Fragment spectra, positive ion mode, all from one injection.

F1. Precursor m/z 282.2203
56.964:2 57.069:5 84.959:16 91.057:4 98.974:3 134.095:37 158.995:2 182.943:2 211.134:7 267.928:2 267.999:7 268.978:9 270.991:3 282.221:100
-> Composition C20H28N+; not identified further. Estimated probability 0.98. Elutes at 6.7 min.
Peak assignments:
  282.221 precursor
  211.134 C15H17N+•
  134.095 C9H12N+
  57.069 C4H9+
Candidates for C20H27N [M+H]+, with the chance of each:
  0.15 N-phenyl-4-(2,4,4-trimethylpentan-2-yl)aniline, CC(C)(C)CC(C)(C)c1ccc(Nc2ccccc2)cc1
  0.04 DBDPA, CC(C)(C)c1ccc(Nc2ccc(C(C)(C)C)cc2)cc1
  0.81 something else

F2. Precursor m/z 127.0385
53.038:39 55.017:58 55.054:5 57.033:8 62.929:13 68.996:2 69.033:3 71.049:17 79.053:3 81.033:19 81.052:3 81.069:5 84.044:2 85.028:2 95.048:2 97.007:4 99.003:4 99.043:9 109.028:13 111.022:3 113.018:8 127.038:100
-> Composition C6H7O3+; not identified further. Estimated probability 0.99. Elutes at 6.8 min.
Peak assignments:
  127.038 precursor
  109.028 C6H5O2+
  99.043 C5H7O2+
  85.028 C4H5O2+
  81.033 C5H5O+
  71.049 C4H7O+
  69.033 C4H5O+
  57.033 C3H5O+
  55.054 C4H7+
  55.017 C3H3O+
  53.038 C4H5+

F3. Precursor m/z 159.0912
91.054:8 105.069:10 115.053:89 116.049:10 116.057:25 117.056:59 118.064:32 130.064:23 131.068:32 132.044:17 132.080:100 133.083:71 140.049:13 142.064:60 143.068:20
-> Composition C10H11N2+; not identified further. Class: Indoles and derivatives. Estimated probability 1.00. Elutes at 6.6 min.
Peak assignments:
  142.064 C10H8N+
  132.080 C9H10N+
  130.064 C9H8N+
  118.064 C8H8N+
  117.056 C8H7N+•
  116.049 C8H6N+
  115.053 C9H7+
  105.069 C8H9+
  91.054 C7H7+

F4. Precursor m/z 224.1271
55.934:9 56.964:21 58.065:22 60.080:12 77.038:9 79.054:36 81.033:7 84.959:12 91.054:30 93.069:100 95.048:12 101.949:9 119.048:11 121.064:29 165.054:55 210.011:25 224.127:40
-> Composition C12H18NO3+; not identified further. Estimated probability 1.00. Elutes at 6.8 min.
Peak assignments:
  224.127 precursor
  165.054 C9H9O3+
  121.064 C8H9O+
  119.048 C8H7O+
  95.048 C6H7O+
  93.069 C7H9+
  91.054 C7H7+
  81.033 C5H5O+
  79.054 C6H7+
  77.038 C6H5+
  60.080 C3H10N+
  58.065 C3H8N+
Candidates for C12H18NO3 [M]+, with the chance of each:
  0.10 tyrosine betaine, C[N+](C)(C)C(Cc1ccc(O)cc1)C(=O)O
  0.05 C[N+](C)(C)CC(OC(=O)O)c1ccccc1 (in silico)
  0.85 something else

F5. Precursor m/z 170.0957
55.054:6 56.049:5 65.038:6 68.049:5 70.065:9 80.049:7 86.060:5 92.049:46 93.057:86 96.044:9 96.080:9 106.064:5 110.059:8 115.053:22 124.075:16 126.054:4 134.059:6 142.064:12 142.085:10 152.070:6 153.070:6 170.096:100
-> Composition C12H12N+; not identified further. Estimated probability 1.00. Elutes at 6.9 min.
Peak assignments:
  170.096 precursor
  153.070 C12H9+
  142.064 C10H8N+
  115.053 C9H7+
  106.064 C7H8N+
  93.057 C6H7N+•
  92.049 C6H6N+
  80.049 C5H6N+
  70.065 C4H8N+
  68.049 C4H6N+
  65.038 C5H5+
  56.049 C3H6N+
  55.054 C4H7+

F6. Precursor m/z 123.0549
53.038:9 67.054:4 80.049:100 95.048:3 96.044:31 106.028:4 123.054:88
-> Neutral formula C6H6N2O ([M+H]+); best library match Nicotinamide, SMILES c1(C(N)=O)cccnc1. Elutes at 6.7 min.
Peak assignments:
  123.054 precursor
  106.028 C6H4NO+
  96.044 C5H6NO+
  80.049 C5H6N+
  53.038 C4H5+

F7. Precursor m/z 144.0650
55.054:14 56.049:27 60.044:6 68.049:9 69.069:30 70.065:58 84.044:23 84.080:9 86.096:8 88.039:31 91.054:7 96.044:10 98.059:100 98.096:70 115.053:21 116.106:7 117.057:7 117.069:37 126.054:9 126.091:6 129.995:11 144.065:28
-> Composition C6H10NO3+; not identified further. Estimated probability 0.95. Elutes at 6.9 min.
Peak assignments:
  144.065 precursor
  126.054 C6H8NO2+
  98.059 C5H8NO+
  96.044 C5H6NO+
  88.039 C3H6NO2+
  84.044 C4H6NO+
  70.065 C4H8N+
  69.069 C5H9+
  68.049 C4H6N+
  60.044 C2H6NO+
  56.049 C3H6N+
  55.054 C4H7+

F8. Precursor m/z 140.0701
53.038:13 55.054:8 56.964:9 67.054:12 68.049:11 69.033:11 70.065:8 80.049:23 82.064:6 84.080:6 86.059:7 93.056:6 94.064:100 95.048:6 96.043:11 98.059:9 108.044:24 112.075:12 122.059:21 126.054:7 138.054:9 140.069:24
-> Composition C7H10NO2+; not identified further. Estimated probability 1.00. Elutes at 6.8 min.
Peak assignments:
  140.069 precursor
  126.054 C6H8NO2+
  122.059 C7H8NO+
  112.075 C6H10NO+
  108.044 C6H6NO+
  98.059 C5H8NO+
  96.043 C5H6NO+
  95.048 C6H7O+
  94.064 C6H8N+
  86.059 C4H8NO+
  84.080 C5H10N+
  82.064 C5H8N+
  80.049 C5H6N+
  70.065 C4H8N+
  69.033 C4H5O+
  68.049 C4H6N+
  67.054 C5H7+
  55.054 C4H7+
  53.038 C4H5+

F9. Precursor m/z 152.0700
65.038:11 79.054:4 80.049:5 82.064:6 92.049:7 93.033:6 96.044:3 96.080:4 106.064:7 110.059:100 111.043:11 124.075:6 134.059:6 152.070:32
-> Likely formula C8H9NO2 ([M+H]+, ion C8H10NO2+). Estimated probability 0.99. Elutes at 6.6 min.
Peak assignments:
  152.070 precursor
  134.059 C8H8NO+
  124.075 C7H10NO+
  111.043 C6H7O2+
  110.059 C6H8NO+
  106.064 C7H8N+
  96.080 C6H10N+
  93.033 C6H5O+
  92.049 C6H6N+
  82.064 C5H8N+
  80.049 C5H6N+
  65.038 C5H5+
Candidates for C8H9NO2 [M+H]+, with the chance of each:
  0.18 Acetaminophen, CC(=O)Nc1ccc(O)cc1
  0.82 something else

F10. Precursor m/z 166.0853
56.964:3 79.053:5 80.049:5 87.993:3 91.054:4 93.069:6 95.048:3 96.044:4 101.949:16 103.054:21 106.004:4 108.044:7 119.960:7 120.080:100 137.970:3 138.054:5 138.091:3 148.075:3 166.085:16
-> Formula C9H11NO2, ion [M+H]+. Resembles Phenylalanine (NC(Cc1ccccc1)C(=O)O) but not peak for peak; possibly an isomer. Elutes at 6.7 min.
Peak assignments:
  166.085 precursor
  120.080 C8H10N+
  103.054 C8H7+
  95.048 C6H7O+
  93.069 C7H9+
  91.054 C7H7+
  79.053 C6H7+

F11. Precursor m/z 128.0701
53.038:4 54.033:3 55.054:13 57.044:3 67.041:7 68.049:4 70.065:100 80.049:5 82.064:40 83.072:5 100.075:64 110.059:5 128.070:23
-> Composition C6H10NO2+; not identified further. Estimated probability 0.99. Elutes at 6.8 min.
Peak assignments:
  128.070 precursor
  110.059 C6H8NO+
  100.075 C5H10NO+
  82.064 C5H8N+
  80.049 C5H6N+
  70.065 C4H8N+
  55.054 C4H7+

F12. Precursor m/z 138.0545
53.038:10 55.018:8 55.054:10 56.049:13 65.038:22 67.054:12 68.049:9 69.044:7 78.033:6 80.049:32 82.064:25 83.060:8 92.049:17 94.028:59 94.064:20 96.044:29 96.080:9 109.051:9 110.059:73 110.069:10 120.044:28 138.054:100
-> Composition C7H8NO2+; not identified further. Estimated probability 0.99. Elutes at 6.7 min.
Peak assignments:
  138.054 precursor
  120.044 C7H6NO+
  110.059 C6H8NO+
  109.051 C6H7NO+•
  96.044 C5H6NO+
  94.064 C6H8N+
  94.028 C5H4NO+
  92.049 C6H6N+
  82.064 C5H8N+
  80.049 C5H6N+
  78.033 C5H4N+
  68.049 C4H6N+
  67.054 C5H7+
  65.038 C5H5+
  56.049 C3H6N+
  55.054 C4H7+
  55.018 C3H3O+
  53.038 C4H5+

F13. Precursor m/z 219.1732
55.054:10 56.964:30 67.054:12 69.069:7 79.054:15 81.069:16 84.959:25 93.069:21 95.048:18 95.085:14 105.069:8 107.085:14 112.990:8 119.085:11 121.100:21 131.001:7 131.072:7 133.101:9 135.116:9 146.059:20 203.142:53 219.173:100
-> Composition C15H23O+; not identified further. Estimated probability 1.00. Elutes at 6.7 min.
Peak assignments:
  219.173 precursor
  203.142 C14H19O+
  135.116 C10H15+
  133.101 C10H13+
  121.100 C9H13+
  119.085 C9H11+
  107.085 C8H11+
  105.069 C8H9+
  95.085 C7H11+
  95.048 C6H7O+
  93.069 C7H9+
  81.069 C6H9+
  79.054 C6H7+
  69.069 C5H9+
  67.054 C5H7+
  55.054 C4H7+
Candidates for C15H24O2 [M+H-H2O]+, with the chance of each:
  0.28 3,5-Di-tert-butyl-4-hydroxybenzyl alcohol, CC(C)(C)c1cc(CO)cc(C(C)(C)C)c1O
  0.72 something else

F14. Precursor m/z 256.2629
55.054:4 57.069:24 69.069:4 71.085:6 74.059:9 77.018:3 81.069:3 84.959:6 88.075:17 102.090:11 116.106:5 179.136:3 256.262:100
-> C16H33NO, [M+H]+: Palmitamide or an isomer (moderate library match). C(C)CCCCCCCCCCCCCC(N)=O Branching and double-bond position are not determined by this spectrum. Elutes at 6.8 min.
Peak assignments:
  256.262 precursor
  116.106 C6H14NO+
  102.090 C5H12NO+
  88.075 C4H10NO+
  81.069 C6H9+
  74.059 C3H8NO+
  71.085 C5H11+
  69.069 C5H9+
  57.069 C4H9+
  55.054 C4H7+

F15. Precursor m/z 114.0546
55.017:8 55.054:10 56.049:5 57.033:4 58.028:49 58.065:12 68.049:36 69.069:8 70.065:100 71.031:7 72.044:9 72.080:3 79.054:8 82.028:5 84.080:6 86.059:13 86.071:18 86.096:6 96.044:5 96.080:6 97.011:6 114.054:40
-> Composition C5H8NO2+; not identified further. Estimated probability 1.00. Elutes at 6.8 min.
Peak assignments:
  114.054 precursor
  96.044 C5H6NO+
  86.059 C4H8NO+
  82.028 C4H4NO+
  72.044 C3H6NO+
  70.065 C4H8N+
  68.049 C4H6N+
  58.065 C3H8N+
  58.028 C2H4NO+
  56.049 C3H6N+
  55.054 C4H7+
  55.017 C3H3O+

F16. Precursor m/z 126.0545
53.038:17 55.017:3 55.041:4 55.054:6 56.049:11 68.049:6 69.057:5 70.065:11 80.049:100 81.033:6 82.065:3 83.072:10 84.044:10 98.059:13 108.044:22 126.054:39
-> Composition C6H8NO2+; not identified further. Estimated probability 1.00. Elutes at 6.7 min.
Peak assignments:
  126.054 precursor
  108.044 C6H6NO+
  98.059 C5H8NO+
  84.044 C4H6NO+
  81.033 C5H5O+
  80.049 C5H6N+
  70.065 C4H8N+
  68.049 C4H6N+
  56.049 C3H6N+
  55.054 C4H7+
  53.038 C4H5+

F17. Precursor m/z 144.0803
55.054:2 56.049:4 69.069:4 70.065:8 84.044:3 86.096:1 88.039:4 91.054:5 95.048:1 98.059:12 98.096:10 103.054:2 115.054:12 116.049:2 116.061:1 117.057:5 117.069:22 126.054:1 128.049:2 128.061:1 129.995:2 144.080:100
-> Composition C10H10N+; not identified further. Possibly formed in the source. Estimated probability 0.99. Elutes at 6.8 min.
Peak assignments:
  144.080 precursor
  128.049 C9H6N+
  117.069 C9H9+
  117.057 C8H7N+•
  116.049 C8H6N+
  115.054 C9H7+
  103.054 C8H7+
  91.054 C7H7+
  56.049 C3H6N+
  55.054 C4H7+

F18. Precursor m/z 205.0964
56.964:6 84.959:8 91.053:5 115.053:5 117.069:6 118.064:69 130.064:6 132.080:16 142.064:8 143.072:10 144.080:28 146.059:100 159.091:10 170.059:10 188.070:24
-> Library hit: Tryptophan; C11H12N2O2; [M+H]+; NC(Cc1c[nH]c2ccccc12)C(=O)O. Elutes at 6.8 min.
Peak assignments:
  188.070 C11H10NO2+
  170.059 C11H8NO+
  159.091 C10H11N2+ tryptophan immonium
  146.059 C9H8NO+
  144.080 C10H10N+
  142.064 C10H8N+
  132.080 C9H10N+ (piece *Cc1c[nH]c2ccccc12)
  130.064 C9H8N+ indolylmethyl (quinolinium)
  118.064 C8H8N+ (piece *c1c[nH]c2ccccc12)
  117.069 C9H9+
  115.053 C9H7+
  91.053 C7H7+

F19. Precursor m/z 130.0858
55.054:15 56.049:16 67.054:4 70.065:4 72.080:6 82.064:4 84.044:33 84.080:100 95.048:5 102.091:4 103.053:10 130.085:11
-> Composition C6H12NO2+; not identified further. Estimated probability 1.00. Elutes at 6.8 min.
Peak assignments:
  130.085 precursor
  102.091 C5H12NO+
  95.048 C6H7O+
  84.080 C5H10N+
  84.044 C4H6NO+
  72.080 C4H10N+
  70.065 C4H8N+
  67.054 C5H7+
  56.049 C3H6N+
  55.054 C4H7+

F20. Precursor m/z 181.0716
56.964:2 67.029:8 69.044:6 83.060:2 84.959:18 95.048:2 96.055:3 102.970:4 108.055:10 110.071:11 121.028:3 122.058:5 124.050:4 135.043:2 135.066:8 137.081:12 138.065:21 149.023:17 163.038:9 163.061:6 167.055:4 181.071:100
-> Neutral formula C7H8N4O2 ([M+H]+); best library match Theobromine, SMILES Cn1cnc2c1c(=O)[nH]c(=O)n2C. Elutes at 6.6 min.
Peak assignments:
  181.071 precursor
  167.055 C6H7N4O2+
  163.061 C7H7N4O+
  138.065 C6H8N3O+
  137.081 C6H9N4+
  135.066 C6H7N4+
  124.050 C5H6N3O+
  122.058 C5H6N4+•
  110.071 C5H8N3+
  108.055 C5H6N3+
  96.055 C4H6N3+
  83.060 C4H7N2+
  69.044 C3H5N2+
  67.029 C3H3N2+

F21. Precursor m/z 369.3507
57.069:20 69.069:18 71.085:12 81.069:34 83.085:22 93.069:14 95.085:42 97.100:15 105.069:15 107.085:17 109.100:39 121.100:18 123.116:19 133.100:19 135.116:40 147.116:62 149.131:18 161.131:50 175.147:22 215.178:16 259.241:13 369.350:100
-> Composition C27H45+; not identified further. Class: Steroids and steroid derivatives. Estimated probability 1.00. Elutes at 6.7 min.
Peak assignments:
  369.350 precursor
  259.241 C19H31+
  215.178 C16H23+
  175.147 C13H19+
  161.131 C12H17+
  149.131 C11H17+
  147.116 C11H15+
  135.116 C10H15+
  133.100 C10H13+
  123.116 C9H15+
  121.100 C9H13+
  109.100 C8H13+
  107.085 C8H11+
  105.069 C8H9+
  97.100 C7H13+
  95.085 C7H11+
  93.069 C7H9+
  83.085 C6H11+
  81.069 C6H9+
  71.085 C5H11+
  69.069 C5H9+
  57.069 C4H9+

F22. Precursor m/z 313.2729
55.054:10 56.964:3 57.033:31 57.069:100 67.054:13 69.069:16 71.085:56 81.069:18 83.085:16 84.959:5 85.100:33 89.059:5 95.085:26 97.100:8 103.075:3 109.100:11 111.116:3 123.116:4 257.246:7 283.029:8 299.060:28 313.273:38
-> [M+H-H2O]+ of MG 16:0, C19H38O4. Estimated probability 0.91. Elutes at 6.7 min.
Peak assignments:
  313.273 precursor
  257.246 C16H33O2+
  109.100 C8H13+
  97.100 C7H13+
  95.085 C7H11+
  85.100 C6H13+
  83.085 C6H11+
  81.069 C6H9+
  71.085 C5H11+
  69.069 C5H9+
  67.054 C5H7+
  57.069 C4H9+
  57.033 C3H5O+
  55.054 C4H7+

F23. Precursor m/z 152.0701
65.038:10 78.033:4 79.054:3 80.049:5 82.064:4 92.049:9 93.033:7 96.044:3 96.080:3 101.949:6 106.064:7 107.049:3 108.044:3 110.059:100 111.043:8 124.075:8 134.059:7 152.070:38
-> [M+H]+ of C8H9NO2. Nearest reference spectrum Acetaminophen, CC(=O)Nc1ccc(O)cc1; the fit is partial, so an isomer is as likely. The isomer 2-Acetamidophenol (CC(=O)Nc1ccccc1O) fits about as well. Elutes at 6.9 min.
Peak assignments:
  152.070 precursor
  134.059 C8H8NO+
  111.043 C6H7O2+
  110.059 C6H8NO+
  93.033 C6H5O+
  92.049 C6H6N+
  82.064 C5H8N+
  65.038 C5H5+

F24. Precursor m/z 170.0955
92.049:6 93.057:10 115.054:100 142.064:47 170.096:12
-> Composition C12H12N+; not identified further. Estimated probability 1.00. Elutes at 6.7 min.
Peak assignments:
  170.096 precursor
  142.064 C10H8N+
  115.054 C9H7+
  93.057 C6H7N+•
  92.049 C6H6N+

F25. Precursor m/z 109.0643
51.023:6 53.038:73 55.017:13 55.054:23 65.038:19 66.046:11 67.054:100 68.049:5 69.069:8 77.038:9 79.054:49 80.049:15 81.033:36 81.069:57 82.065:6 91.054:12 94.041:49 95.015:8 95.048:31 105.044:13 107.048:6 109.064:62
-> Composition C7H9O+; not identified further. Estimated probability 1.00. Elutes at 6.8 min.
Peak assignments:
  109.064 precursor
  95.048 C6H7O+
  94.041 C6H6O+•
  91.054 C7H7+
  81.069 C6H9+
  81.033 C5H5O+
  79.054 C6H7+
  77.038 C6H5+
  67.054 C5H7+
  65.038 C5H5+
  55.054 C4H7+
  55.017 C3H3O+
  53.038 C4H5+
  51.023 C4H3+

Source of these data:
Organism or sample type: Homo sapiens
Instrument: Orbitrap Fusion Lumos
This injection: group: suite 2 material C; extract: cold ethanol protein precipitation; material: plasma (NIST RM 8231 suite); method: C18 HSS T3, positive mode
Dataset: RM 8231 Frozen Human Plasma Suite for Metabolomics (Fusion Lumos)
